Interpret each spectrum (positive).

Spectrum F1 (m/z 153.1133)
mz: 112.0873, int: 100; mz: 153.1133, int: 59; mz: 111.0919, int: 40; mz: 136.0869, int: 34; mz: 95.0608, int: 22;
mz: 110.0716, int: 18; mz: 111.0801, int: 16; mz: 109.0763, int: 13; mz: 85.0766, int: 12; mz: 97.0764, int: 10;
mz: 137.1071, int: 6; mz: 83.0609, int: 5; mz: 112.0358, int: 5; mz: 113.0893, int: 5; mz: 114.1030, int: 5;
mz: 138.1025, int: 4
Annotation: Composition C7H13N4+; not identified further. It comes off at 7.4 min.
Peak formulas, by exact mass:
153.1133 precursor
136.0869 C7H10N3+ loss of NH3
114.1030 C5H12N3+ loss of C2HN
112.0873 C5H10N3+ loss of C2H3N
111.0919 C6H11N2+ loss of CH2N2
110.0716 C5H8N3+ loss of C2H5N
109.0763 C6H9N2+ loss of CH4N2
97.0764 C5H9N2+ loss of C2H4N2
95.0608 C5H7N2+ loss of C2H6N2
85.0766 C4H9N2+ loss of C3H4N2
83.0609 C4H7N2+ loss of C3H6N2

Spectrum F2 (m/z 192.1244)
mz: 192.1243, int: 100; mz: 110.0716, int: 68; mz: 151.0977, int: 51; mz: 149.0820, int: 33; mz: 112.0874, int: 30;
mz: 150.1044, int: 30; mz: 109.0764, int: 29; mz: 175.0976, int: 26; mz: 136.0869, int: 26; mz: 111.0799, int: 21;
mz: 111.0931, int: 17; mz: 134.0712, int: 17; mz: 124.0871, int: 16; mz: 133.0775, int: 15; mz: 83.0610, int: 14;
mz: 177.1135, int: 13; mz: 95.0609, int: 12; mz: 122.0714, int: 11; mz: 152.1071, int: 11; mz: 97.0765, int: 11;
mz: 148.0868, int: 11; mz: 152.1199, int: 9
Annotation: Composition C9H14N5+; not identified further. It comes off at 7.4 min.
Peak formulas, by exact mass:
192.1243 precursor
175.0976 C9H11N4+ loss of NH3
152.1071 C7H12N4+•
151.0977 C7H11N4+ loss of C2H3N
149.0820 C7H9N4+ loss of C2H5N
148.0868 C8H10N3+ loss of CH4N2
136.0869 C7H10N3+ loss of C2H4N2
134.0712 C7H8N3+ loss of C2H6N2
124.0871 C6H10N3+ loss of C3H4N2
122.0714 C6H8N3+ loss of C3H6N2
112.0874 C5H10N3+ loss of C4H4N2
110.0716 C5H8N3+ loss of C4H6N2
109.0764 C6H9N2+ loss of C3H5N3
97.0765 C5H9N2+ loss of C4H5N3
95.0609 C5H7N2+ loss of C4H7N3
83.0610 C4H7N2+ loss of C5H7N3

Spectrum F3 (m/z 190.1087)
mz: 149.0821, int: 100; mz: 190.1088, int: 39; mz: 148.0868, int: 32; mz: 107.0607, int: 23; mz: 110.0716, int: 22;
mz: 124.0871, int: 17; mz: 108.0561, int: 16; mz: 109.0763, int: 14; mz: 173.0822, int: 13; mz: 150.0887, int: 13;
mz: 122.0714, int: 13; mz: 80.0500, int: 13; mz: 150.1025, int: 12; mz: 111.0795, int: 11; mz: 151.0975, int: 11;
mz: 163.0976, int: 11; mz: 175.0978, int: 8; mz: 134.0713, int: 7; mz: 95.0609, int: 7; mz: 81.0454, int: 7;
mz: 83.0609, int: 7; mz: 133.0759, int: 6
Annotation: Composition C9H12N5+; not identified further. It comes off at 7.4 min.
Peak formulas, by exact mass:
190.1088 precursor
173.0822 C9H9N4+ loss of NH3
163.0976 C8H11N4+ loss of HCN
151.0975 C7H11N4+ loss of C2HN
150.1025 C8H12N3+ loss of CN2
149.0821 C7H9N4+ loss of C2H3N
148.0868 C8H10N3+ loss of CH2N2
134.0713 C7H8N3+ loss of C2H4N2
133.0759 C8H9N2+ loss of CH3N3
124.0871 C6H10N3+ loss of C3H2N2
122.0714 C6H8N3+ loss of C3H4N2
110.0716 C5H8N3+ loss of C4H4N2
109.0763 C6H9N2+ loss of C3H3N3
108.0561 C5H6N3+ loss of C4H6N2
107.0607 C6H7N2+ loss of C3H5N3
95.0609 C5H7N2+ loss of C4H5N3
83.0609 C4H7N2+ loss of C5H5N3
81.0454 C4H5N2+ loss of C5H7N3
80.0500 C5H6N+ loss of C4H6N4

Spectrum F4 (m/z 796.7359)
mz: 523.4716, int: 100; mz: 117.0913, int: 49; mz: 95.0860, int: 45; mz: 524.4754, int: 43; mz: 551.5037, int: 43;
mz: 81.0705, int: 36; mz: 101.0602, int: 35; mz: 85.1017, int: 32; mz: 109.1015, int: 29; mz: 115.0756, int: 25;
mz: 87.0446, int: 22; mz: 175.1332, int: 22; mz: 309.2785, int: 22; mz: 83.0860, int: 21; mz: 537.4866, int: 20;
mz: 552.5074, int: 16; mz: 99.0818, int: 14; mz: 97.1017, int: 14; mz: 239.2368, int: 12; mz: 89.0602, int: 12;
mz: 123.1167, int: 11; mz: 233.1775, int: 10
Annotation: triacylglycerol; TG 46:0; C49H94O6; [M+NH4]+. It comes off at 7.4 min.
Peak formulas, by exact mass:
551.5037 C35H67O4+
239.2368 C16H31O+
233.1775 C15H23NO+•
175.1332 C9H19O3+
123.1167 C9H15+
117.0913 C6H13O2+
115.0756 C6H11O2+
109.1015 C8H13+
101.0602 C5H9O2+
97.1017 C7H13+
95.0860 C7H11+
87.0446 C4H7O2+
85.1017 C6H13+
83.0860 C6H11+
81.0705 C6H9+

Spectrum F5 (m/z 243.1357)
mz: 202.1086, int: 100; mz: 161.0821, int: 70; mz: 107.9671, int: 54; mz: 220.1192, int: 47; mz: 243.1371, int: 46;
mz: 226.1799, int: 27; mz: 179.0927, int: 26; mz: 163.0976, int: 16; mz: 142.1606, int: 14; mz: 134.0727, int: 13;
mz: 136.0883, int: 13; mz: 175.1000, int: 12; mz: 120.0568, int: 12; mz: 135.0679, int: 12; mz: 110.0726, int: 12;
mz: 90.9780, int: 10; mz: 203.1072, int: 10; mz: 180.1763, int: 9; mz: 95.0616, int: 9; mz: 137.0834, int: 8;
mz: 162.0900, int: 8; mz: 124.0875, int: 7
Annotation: Composition C12H15N6+; not identified further. This ion alone may not settle the call. It comes off at 7.4 min.
Peak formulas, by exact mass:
243.1371 precursor
202.1086 C10H12N5+ loss of C2H3N
163.0976 C8H11N4+ loss of C4H4N2
161.0821 C8H9N4+ loss of C4H6N2
137.0834 C6H9N4+ loss of C6H6N2
136.0883 C7H10N3+ loss of C5H5N3
135.0679 C6H7N4+ loss of C6H8N2
134.0727 C7H8N3+ loss of C5H7N3
124.0875 C6H10N3+ loss of C6H5N3
120.0568 C6H6N3+ loss of C6H9N3
110.0726 C5H8N3+ loss of C7H7N3
95.0616 C5H7N2+ loss of C7H8N4

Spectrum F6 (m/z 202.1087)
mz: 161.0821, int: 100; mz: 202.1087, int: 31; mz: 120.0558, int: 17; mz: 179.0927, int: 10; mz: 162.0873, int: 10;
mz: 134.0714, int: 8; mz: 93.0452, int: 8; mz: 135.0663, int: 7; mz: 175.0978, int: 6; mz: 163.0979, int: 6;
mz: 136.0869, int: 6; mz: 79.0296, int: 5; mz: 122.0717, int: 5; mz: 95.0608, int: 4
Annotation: Composition C10H12N5+; not identified further. It comes off at 7.5 min.
Peak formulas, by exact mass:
202.1087 precursor
175.0978 C9H11N4+ loss of HCN
163.0979 C8H11N4+ loss of C2HN
161.0821 C8H9N4+ loss of C2H3N
136.0869 C7H10N3+ loss of C3H2N2
135.0663 C6H7N4+ loss of C4H5N
134.0714 C7H8N3+ loss of C3H4N2
122.0717 C6H8N3+ loss of C4H4N2
120.0558 C6H6N3+ loss of C4H6N2
95.0608 C5H7N2+ loss of C5H5N3
93.0452 C5H5N2+ loss of C5H7N3
79.0296 C4H3N2+ loss of C6H9N3

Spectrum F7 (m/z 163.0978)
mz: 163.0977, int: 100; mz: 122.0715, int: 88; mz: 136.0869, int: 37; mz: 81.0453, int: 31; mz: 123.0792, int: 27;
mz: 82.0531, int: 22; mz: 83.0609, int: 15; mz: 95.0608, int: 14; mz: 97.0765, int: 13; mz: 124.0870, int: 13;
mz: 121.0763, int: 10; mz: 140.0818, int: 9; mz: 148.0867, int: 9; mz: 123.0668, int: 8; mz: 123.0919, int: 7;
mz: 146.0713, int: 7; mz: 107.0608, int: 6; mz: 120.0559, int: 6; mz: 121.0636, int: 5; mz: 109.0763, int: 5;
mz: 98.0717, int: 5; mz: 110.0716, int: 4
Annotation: Composition C8H11N4+; not identified further. It comes off at 7.5 min.
Peak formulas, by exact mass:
163.0977 precursor
146.0713 C8H8N3+ loss of NH3
136.0869 C7H10N3+ loss of HCN
124.0870 C6H10N3+ loss of C2HN
123.0919 C7H11N2+ loss of CN2
123.0792 C6H9N3+•
123.0668 C5H7N4+ loss of C3H4
122.0715 C6H8N3+ loss of C2H3N
121.0763 C7H9N2+ loss of CH2N2
120.0559 C6H6N3+ loss of C2H5N
110.0716 C5H8N3+ loss of C3H3N
109.0763 C6H9N2+ loss of C2H2N2
107.0608 C6H7N2+ loss of C2H4N2
98.0717 C4H8N3+ loss of C4H3N
97.0765 C5H9N2+ loss of C3H2N2
95.0608 C5H7N2+ loss of C3H4N2
83.0609 C4H7N2+ loss of C4H4N2
81.0453 C4H5N2+ loss of C4H6N2

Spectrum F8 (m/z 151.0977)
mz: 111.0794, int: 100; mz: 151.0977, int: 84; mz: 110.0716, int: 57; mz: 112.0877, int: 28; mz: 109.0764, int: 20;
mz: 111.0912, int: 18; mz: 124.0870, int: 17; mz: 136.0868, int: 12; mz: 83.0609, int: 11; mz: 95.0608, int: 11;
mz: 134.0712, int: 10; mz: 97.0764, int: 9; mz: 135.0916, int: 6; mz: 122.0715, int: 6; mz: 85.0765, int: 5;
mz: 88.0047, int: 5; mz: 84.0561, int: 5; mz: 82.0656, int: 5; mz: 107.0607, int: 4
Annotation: Composition C7H11N4+; not identified further. It comes off at 7.5 min.
Peak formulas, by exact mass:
151.0977 precursor
134.0712 C7H8N3+ loss of NH3
124.0870 C6H10N3+ loss of HCN
122.0715 C6H8N3+ loss of CH3N
112.0877 C5H10N3+ loss of C2HN
111.0912 C6H11N2+ loss of CN2
110.0716 C5H8N3+ loss of C2H3N
109.0764 C6H9N2+ loss of CH2N2
107.0607 C6H7N2+ loss of CH4N2
97.0764 C5H9N2+ loss of C2H2N2
95.0608 C5H7N2+ loss of C2H4N2
85.0765 C4H9N2+ loss of C3H2N2
84.0561 C3H6N3+ loss of C4H5N
83.0609 C4H7N2+ loss of C3H4N2
82.0656 C5H8N+ loss of C2H3N3

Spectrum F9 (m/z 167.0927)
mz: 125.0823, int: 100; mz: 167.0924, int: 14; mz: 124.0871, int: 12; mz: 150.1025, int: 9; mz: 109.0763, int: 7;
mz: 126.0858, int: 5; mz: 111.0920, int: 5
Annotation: Likely formula C7H10N4O ([M+H]+, ion C7H11N4O+). It comes off at 7.5 min.
Candidates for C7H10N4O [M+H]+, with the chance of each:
CC(=O)Nc1nc(C)nc(C)n1 (in silico) 0.06
CC(=O)Nc1nnc(C)c(C)n1 (in silico) 0.05
N-[6-(methylamino)pyrimidin-4-yl]acetamide, CNc1cc(NC(C)=O)ncn1 0.04
none of these 0.85
Peak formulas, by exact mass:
167.0924 precursor
125.0823 C5H9N4+ loss of C2H2O
124.0871 C6H10N3+ loss of HNCO
111.0920 C6H11N2+ loss of CN2O
109.0763 C6H9N2+ loss of CH2N2O

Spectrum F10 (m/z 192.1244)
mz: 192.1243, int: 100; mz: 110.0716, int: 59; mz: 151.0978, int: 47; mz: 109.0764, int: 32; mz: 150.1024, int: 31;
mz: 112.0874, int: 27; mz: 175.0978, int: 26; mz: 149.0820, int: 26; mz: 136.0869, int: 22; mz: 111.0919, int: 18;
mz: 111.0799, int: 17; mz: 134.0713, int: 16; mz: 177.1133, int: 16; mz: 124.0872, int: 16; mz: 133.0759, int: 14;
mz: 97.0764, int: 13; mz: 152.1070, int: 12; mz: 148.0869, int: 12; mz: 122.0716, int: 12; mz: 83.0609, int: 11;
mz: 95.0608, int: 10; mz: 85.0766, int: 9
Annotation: Composition C9H14N5+; not identified further. It comes off at 7.5 min.
Peak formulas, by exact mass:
192.1243 precursor
175.0978 C9H11N4+ loss of NH3
152.1070 C7H12N4+•
151.0978 C7H11N4+ loss of C2H3N
150.1024 C8H12N3+ loss of CH2N2
149.0820 C7H9N4+ loss of C2H5N
148.0869 C8H10N3+ loss of CH4N2
136.0869 C7H10N3+ loss of C2H4N2
134.0713 C7H8N3+ loss of C2H6N2
133.0759 C8H9N2+ loss of CH5N3
124.0872 C6H10N3+ loss of C3H4N2
122.0716 C6H8N3+ loss of C3H6N2
112.0874 C5H10N3+ loss of C4H4N2
111.0919 C6H11N2+ loss of C3H3N3
110.0716 C5H8N3+ loss of C4H6N2
109.0764 C6H9N2+ loss of C3H5N3
97.0764 C5H9N2+ loss of C4H5N3
95.0608 C5H7N2+ loss of C4H7N3
85.0766 C4H9N2+ loss of C5H5N3
83.0609 C4H7N2+ loss of C5H7N3

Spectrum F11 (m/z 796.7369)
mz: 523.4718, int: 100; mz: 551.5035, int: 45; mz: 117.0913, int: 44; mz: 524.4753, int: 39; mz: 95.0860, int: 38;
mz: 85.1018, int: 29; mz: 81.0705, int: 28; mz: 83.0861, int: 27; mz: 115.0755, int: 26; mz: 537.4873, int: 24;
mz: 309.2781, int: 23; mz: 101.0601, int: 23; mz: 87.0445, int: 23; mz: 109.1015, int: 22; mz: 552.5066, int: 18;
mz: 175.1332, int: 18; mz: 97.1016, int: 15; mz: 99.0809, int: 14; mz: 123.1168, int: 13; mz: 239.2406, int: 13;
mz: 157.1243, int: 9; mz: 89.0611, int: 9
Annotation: triacylglycerol; TG 46:0; C49H94O6; [M+NH4]+. Only the total of carbons and double bonds is known. It comes off at 7.5 min.
Peak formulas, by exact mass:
551.5035 C35H67O4+
175.1332 C9H19O3+
123.1168 C9H15+
117.0913 C6H13O2+
115.0755 C6H11O2+
109.1015 C8H13+
101.0601 C5H9O2+
99.0809 C6H11O+
97.1016 C7H13+
95.0860 C7H11+
87.0445 C4H7O2+
85.1018 C6H13+
83.0861 C6H11+
81.0705 C6H9+

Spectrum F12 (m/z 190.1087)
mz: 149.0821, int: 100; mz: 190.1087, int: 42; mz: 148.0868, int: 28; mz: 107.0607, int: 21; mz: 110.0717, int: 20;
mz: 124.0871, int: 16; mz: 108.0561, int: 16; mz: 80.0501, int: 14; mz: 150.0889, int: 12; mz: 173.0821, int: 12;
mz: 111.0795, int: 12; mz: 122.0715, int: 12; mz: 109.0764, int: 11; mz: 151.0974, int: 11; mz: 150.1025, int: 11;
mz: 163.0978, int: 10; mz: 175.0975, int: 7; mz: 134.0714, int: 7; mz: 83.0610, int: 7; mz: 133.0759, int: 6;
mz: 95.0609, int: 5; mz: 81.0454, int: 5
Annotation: Composition C9H12N5+; not identified further. It comes off at 7.5 min.
Peak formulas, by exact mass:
190.1087 precursor
173.0821 C9H9N4+ loss of NH3
163.0978 C8H11N4+ loss of HCN
151.0974 C7H11N4+ loss of C2HN
150.1025 C8H12N3+ loss of CN2
149.0821 C7H9N4+ loss of C2H3N
148.0868 C8H10N3+ loss of CH2N2
134.0714 C7H8N3+ loss of C2H4N2
133.0759 C8H9N2+ loss of CH3N3
124.0871 C6H10N3+ loss of C3H2N2
122.0715 C6H8N3+ loss of C3H4N2
110.0717 C5H8N3+ loss of C4H4N2
109.0764 C6H9N2+ loss of C3H3N3
108.0561 C5H6N3+ loss of C4H6N2
107.0607 C6H7N2+ loss of C3H5N3
95.0609 C5H7N2+ loss of C4H5N3
83.0610 C4H7N2+ loss of C5H5N3
81.0454 C4H5N2+ loss of C5H7N3
80.0501 C5H6N+ loss of C4H6N4

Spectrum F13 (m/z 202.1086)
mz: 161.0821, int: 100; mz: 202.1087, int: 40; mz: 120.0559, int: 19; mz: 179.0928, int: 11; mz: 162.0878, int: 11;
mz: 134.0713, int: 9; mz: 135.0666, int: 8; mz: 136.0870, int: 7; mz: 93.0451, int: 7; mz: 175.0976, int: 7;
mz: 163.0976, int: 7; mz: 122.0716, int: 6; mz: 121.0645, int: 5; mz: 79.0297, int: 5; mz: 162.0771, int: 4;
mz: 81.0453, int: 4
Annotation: Composition C10H12N5+; not identified further. It comes off at 7.6 min.
Peak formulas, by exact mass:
202.1087 precursor
175.0976 C9H11N4+ loss of HCN
163.0976 C8H11N4+ loss of C2HN
162.0771 C7H8N5+ loss of C3H4
161.0821 C8H9N4+ loss of C2H3N
136.0870 C7H10N3+ loss of C3H2N2
135.0666 C6H7N4+ loss of C4H5N
134.0713 C7H8N3+ loss of C3H4N2
122.0716 C6H8N3+ loss of C4H4N2
120.0559 C6H6N3+ loss of C4H6N2
93.0451 C5H5N2+ loss of C5H7N3
81.0453 C4H5N2+ loss of C6H7N3
79.0297 C4H3N2+ loss of C6H9N3

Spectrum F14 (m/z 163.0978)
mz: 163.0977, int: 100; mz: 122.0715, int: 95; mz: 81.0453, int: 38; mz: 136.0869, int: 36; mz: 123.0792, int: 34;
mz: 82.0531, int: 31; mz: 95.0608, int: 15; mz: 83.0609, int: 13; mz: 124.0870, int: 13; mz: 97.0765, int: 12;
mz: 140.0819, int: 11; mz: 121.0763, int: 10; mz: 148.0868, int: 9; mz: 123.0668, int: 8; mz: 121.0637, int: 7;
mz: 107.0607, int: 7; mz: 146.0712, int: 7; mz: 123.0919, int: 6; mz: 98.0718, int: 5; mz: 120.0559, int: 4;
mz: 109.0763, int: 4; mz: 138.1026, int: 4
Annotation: Composition C8H11N4+; not identified further. It comes off at 7.6 min.
Peak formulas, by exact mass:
163.0977 precursor
146.0712 C8H8N3+ loss of NH3
136.0869 C7H10N3+ loss of HCN
124.0870 C6H10N3+ loss of C2HN
123.0919 C7H11N2+ loss of CN2
123.0792 C6H9N3+•
123.0668 C5H7N4+ loss of C3H4
122.0715 C6H8N3+ loss of C2H3N
121.0763 C7H9N2+ loss of CH2N2
120.0559 C6H6N3+ loss of C2H5N
109.0763 C6H9N2+ loss of C2H2N2
107.0607 C6H7N2+ loss of C2H4N2
98.0718 C4H8N3+ loss of C4H3N
97.0765 C5H9N2+ loss of C3H2N2
95.0608 C5H7N2+ loss of C3H4N2
83.0609 C4H7N2+ loss of C4H4N2
81.0453 C4H5N2+ loss of C4H6N2

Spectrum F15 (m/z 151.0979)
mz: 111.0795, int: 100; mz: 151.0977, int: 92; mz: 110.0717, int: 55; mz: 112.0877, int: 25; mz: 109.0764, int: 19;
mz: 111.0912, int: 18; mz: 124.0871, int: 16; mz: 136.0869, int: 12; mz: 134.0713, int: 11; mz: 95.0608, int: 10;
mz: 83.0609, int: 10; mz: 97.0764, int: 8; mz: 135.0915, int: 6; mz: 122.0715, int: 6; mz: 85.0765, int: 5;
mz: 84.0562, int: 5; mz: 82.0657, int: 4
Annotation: Composition C7H11N4+; not identified further. It comes off at 7.6 min.
Peak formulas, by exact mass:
151.0977 precursor
134.0713 C7H8N3+ loss of NH3
124.0871 C6H10N3+ loss of HCN
122.0715 C6H8N3+ loss of CH3N
112.0877 C5H10N3+ loss of C2HN
111.0912 C6H11N2+ loss of CN2
110.0717 C5H8N3+ loss of C2H3N
109.0764 C6H9N2+ loss of CH2N2
97.0764 C5H9N2+ loss of C2H2N2
95.0608 C5H7N2+ loss of C2H4N2
85.0765 C4H9N2+ loss of C3H2N2
84.0562 C3H6N3+ loss of C4H5N
83.0609 C4H7N2+ loss of C3H4N2
82.0657 C5H8N+ loss of C2H3N3

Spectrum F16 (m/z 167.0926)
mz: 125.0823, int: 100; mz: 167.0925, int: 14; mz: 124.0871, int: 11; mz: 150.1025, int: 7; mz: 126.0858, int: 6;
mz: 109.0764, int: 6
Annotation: Likely formula C7H10N4O ([M+H]+, ion C7H11N4O+). It comes off at 7.6 min.
Candidates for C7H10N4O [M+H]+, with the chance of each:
CC(=O)Nc1nc(C)nc(C)n1 (in silico) 0.06
CC(=O)Nc1nnc(C)c(C)n1 (in silico) 0.05
N-[6-(methylamino)pyrimidin-4-yl]acetamide, CNc1cc(NC(C)=O)ncn1 0.04
none of these 0.85
Peak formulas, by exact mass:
167.0925 precursor
125.0823 C5H9N4+ loss of C2H2O
124.0871 C6H10N3+ loss of HNCO
109.0764 C6H9N2+ loss of CH2N2O

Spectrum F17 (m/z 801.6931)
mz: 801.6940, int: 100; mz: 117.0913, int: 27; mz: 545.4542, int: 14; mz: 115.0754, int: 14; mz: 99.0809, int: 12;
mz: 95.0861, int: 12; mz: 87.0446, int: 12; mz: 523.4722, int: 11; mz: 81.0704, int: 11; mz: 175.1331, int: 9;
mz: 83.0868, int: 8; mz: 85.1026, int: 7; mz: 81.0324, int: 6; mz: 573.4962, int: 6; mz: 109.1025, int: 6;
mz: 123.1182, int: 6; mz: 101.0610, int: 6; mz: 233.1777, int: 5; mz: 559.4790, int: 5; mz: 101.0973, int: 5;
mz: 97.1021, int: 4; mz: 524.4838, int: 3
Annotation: Ion formula probably C49H94NaO6+. It comes off at 7.6 min.
Peak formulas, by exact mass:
801.6940 precursor
545.4542 C33H62NaO4+
175.1331 C9H19O3+
117.0913 C6H13O2+
115.0754 C6H11O2+
109.1025 C8H13+
101.0973 C6H13O+
101.0610 C5H9O2+
99.0809 C6H11O+
97.1021 C7H13+
95.0861 C7H11+
87.0446 C4H7O2+
81.0704 C6H9+

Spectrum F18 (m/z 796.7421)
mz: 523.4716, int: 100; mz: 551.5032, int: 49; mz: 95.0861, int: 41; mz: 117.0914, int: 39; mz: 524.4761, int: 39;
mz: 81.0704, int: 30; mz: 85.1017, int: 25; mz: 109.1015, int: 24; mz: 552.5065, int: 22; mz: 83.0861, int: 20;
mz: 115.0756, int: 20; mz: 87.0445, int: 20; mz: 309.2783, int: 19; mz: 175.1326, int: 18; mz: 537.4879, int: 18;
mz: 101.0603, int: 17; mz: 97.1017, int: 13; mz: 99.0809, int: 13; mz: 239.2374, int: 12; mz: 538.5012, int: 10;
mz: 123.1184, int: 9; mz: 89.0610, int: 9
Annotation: triacylglycerol; TG 46:0; C49H94O6; [M+NH4]+. It comes off at 7.6 min.
Peak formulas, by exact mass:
537.4879 C34H65O4+
239.2374 C16H31O+
175.1326 C9H19O3+
117.0914 C6H13O2+
115.0756 C6H11O2+
109.1015 C8H13+
101.0603 C5H9O2+
99.0809 C6H11O+
97.1017 C7H13+
95.0861 C7H11+
87.0445 C4H7O2+
85.1017 C6H13+
83.0861 C6H11+
81.0704 C6H9+

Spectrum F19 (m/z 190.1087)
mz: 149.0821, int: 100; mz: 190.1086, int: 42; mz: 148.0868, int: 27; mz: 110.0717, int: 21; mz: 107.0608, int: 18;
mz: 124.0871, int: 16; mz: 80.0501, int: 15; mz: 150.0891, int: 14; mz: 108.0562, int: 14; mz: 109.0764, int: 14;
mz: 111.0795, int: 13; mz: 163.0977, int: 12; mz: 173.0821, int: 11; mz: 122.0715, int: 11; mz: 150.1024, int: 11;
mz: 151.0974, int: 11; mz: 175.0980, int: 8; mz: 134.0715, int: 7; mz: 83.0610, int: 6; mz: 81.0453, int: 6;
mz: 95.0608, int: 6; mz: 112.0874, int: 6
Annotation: Composition C9H12N5+; not identified further. It comes off at 7.6 min.
Peak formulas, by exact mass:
190.1086 precursor
173.0821 C9H9N4+ loss of NH3
163.0977 C8H11N4+ loss of HCN
151.0974 C7H11N4+ loss of C2HN
150.1024 C8H12N3+ loss of CN2
149.0821 C7H9N4+ loss of C2H3N
148.0868 C8H10N3+ loss of CH2N2
134.0715 C7H8N3+ loss of C2H4N2
124.0871 C6H10N3+ loss of C3H2N2
122.0715 C6H8N3+ loss of C3H4N2
112.0874 C5H10N3+ loss of C4H2N2
110.0717 C5H8N3+ loss of C4H4N2
109.0764 C6H9N2+ loss of C3H3N3
108.0562 C5H6N3+ loss of C4H6N2
107.0608 C6H7N2+ loss of C3H5N3
95.0608 C5H7N2+ loss of C4H5N3
83.0610 C4H7N2+ loss of C5H5N3
81.0453 C4H5N2+ loss of C5H7N3
80.0501 C5H6N+ loss of C4H6N4

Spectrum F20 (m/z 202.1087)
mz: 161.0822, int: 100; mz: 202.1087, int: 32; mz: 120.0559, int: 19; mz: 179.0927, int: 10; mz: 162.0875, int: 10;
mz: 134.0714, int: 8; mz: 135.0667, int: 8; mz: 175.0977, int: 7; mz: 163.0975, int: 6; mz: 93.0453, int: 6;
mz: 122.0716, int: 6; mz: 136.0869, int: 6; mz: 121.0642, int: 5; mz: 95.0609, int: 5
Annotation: Composition C10H12N5+; not identified further. It comes off at 7.6 min.
Peak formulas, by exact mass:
202.1087 precursor
175.0977 C9H11N4+ loss of HCN
163.0975 C8H11N4+ loss of C2HN
161.0822 C8H9N4+ loss of C2H3N
136.0869 C7H10N3+ loss of C3H2N2
135.0667 C6H7N4+ loss of C4H5N
134.0714 C7H8N3+ loss of C3H4N2
122.0716 C6H8N3+ loss of C4H4N2
120.0559 C6H6N3+ loss of C4H6N2
95.0609 C5H7N2+ loss of C5H5N3
93.0453 C5H5N2+ loss of C5H7N3

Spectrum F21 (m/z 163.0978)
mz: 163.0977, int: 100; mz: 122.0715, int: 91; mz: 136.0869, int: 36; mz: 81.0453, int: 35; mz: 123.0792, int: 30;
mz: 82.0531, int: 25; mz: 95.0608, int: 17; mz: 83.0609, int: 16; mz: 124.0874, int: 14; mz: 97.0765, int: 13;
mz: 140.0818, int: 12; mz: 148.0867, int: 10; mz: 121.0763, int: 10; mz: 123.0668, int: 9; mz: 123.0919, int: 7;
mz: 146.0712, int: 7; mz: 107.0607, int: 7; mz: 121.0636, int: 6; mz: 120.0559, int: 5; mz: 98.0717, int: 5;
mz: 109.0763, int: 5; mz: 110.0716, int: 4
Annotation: Composition C8H11N4+; not identified further. It comes off at 7.7 min.
Peak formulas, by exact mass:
163.0977 precursor
146.0712 C8H8N3+ loss of NH3
136.0869 C7H10N3+ loss of HCN
124.0874 C6H10N3+ loss of C2HN
123.0919 C7H11N2+ loss of CN2
123.0792 C6H9N3+•
123.0668 C5H7N4+ loss of C3H4
122.0715 C6H8N3+ loss of C2H3N
121.0763 C7H9N2+ loss of CH2N2
120.0559 C6H6N3+ loss of C2H5N
110.0716 C5H8N3+ loss of C3H3N
109.0763 C6H9N2+ loss of C2H2N2
107.0607 C6H7N2+ loss of C2H4N2
98.0717 C4H8N3+ loss of C4H3N
97.0765 C5H9N2+ loss of C3H2N2
95.0608 C5H7N2+ loss of C3H4N2
83.0609 C4H7N2+ loss of C4H4N2
81.0453 C4H5N2+ loss of C4H6N2

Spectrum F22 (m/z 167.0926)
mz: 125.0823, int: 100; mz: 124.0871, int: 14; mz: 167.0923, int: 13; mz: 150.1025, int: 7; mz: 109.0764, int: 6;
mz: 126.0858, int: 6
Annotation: Likely formula C7H10N4O ([M+H]+, ion C7H11N4O+). It comes off at 7.7 min.
Candidates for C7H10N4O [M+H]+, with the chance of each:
CC(=O)Nc1nc(C)nc(C)n1 (in silico) 0.06
CC(=O)Nc1nnc(C)c(C)n1 (in silico) 0.05
N-[6-(methylamino)pyrimidin-4-yl]acetamide, CNc1cc(NC(C)=O)ncn1 0.04
none of these 0.85
Peak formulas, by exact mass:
167.0923 precursor
125.0823 C5H9N4+ loss of C2H2O
124.0871 C6H10N3+ loss of HNCO
109.0764 C6H9N2+ loss of CH2N2O

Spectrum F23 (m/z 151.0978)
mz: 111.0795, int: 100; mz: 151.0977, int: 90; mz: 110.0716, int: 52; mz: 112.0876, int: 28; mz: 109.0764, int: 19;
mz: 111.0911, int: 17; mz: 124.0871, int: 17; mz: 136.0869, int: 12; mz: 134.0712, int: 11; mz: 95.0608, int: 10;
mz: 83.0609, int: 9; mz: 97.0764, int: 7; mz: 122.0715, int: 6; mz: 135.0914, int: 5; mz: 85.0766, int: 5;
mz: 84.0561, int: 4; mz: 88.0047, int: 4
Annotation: Composition C7H11N4+; not identified further. It comes off at 7.7 min.
Peak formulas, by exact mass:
151.0977 precursor
134.0712 C7H8N3+ loss of NH3
124.0871 C6H10N3+ loss of HCN
122.0715 C6H8N3+ loss of CH3N
112.0876 C5H10N3+ loss of C2HN
111.0911 C6H11N2+ loss of CN2
110.0716 C5H8N3+ loss of C2H3N
109.0764 C6H9N2+ loss of CH2N2
97.0764 C5H9N2+ loss of C2H2N2
95.0608 C5H7N2+ loss of C2H4N2
85.0766 C4H9N2+ loss of C3H2N2
84.0561 C3H6N3+ loss of C4H5N
83.0609 C4H7N2+ loss of C3H4N2

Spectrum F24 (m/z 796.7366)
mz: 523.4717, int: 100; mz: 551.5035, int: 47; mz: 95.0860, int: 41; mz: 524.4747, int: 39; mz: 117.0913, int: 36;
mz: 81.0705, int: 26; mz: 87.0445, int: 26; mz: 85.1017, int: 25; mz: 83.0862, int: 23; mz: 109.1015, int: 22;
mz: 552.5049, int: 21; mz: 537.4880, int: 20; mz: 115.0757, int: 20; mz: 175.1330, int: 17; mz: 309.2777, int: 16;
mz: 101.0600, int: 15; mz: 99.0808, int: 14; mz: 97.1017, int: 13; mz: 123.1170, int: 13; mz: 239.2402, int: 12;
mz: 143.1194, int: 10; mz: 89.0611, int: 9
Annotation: triacylglycerol; TG 46:0; C49H94O6; [M+NH4]+. It comes off at 7.7 min.
Peak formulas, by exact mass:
551.5035 C35H67O4+
537.4880 C34H65O4+
175.1330 C9H19O3+
123.1170 C9H15+
117.0913 C6H13O2+
115.0757 C6H11O2+
109.1015 C8H13+
101.0600 C5H9O2+
99.0808 C6H11O+
97.1017 C7H13+
95.0860 C7H11+
87.0445 C4H7O2+
85.1017 C6H13+
83.0862 C6H11+
81.0705 C6H9+

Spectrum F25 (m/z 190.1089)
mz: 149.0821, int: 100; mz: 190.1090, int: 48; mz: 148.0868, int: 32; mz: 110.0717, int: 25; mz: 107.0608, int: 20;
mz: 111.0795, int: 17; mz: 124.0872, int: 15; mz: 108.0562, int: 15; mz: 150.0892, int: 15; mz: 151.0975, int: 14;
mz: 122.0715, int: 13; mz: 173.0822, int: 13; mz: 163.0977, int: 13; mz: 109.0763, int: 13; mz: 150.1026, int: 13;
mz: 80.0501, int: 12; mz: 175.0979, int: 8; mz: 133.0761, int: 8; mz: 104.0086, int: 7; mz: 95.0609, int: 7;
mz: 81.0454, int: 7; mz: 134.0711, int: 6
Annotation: Composition C9H12N5+; not identified further. It comes off at 7.7 min.
Peak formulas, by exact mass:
190.1090 precursor
173.0822 C9H9N4+ loss of NH3
163.0977 C8H11N4+ loss of HCN
151.0975 C7H11N4+ loss of C2HN
150.1026 C8H12N3+ loss of CN2
149.0821 C7H9N4+ loss of C2H3N
148.0868 C8H10N3+ loss of CH2N2
134.0711 C7H8N3+ loss of C2H4N2
133.0761 C8H9N2+ loss of CH3N3
124.0872 C6H10N3+ loss of C3H2N2
122.0715 C6H8N3+ loss of C3H4N2
110.0717 C5H8N3+ loss of C4H4N2
109.0763 C6H9N2+ loss of C3H3N3
108.0562 C5H6N3+ loss of C4H6N2
107.0608 C6H7N2+ loss of C3H5N3
95.0609 C5H7N2+ loss of C4H5N3
81.0454 C4H5N2+ loss of C5H7N3
80.0501 C5H6N+ loss of C4H6N4

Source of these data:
Listed for the study as a whole: Homo sapiens, environmental samples
MS platform: Orbitrap (Q-Exactive)
Preparation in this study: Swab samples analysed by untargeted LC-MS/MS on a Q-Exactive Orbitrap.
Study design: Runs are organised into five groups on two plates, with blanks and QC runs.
Run details: material: swab
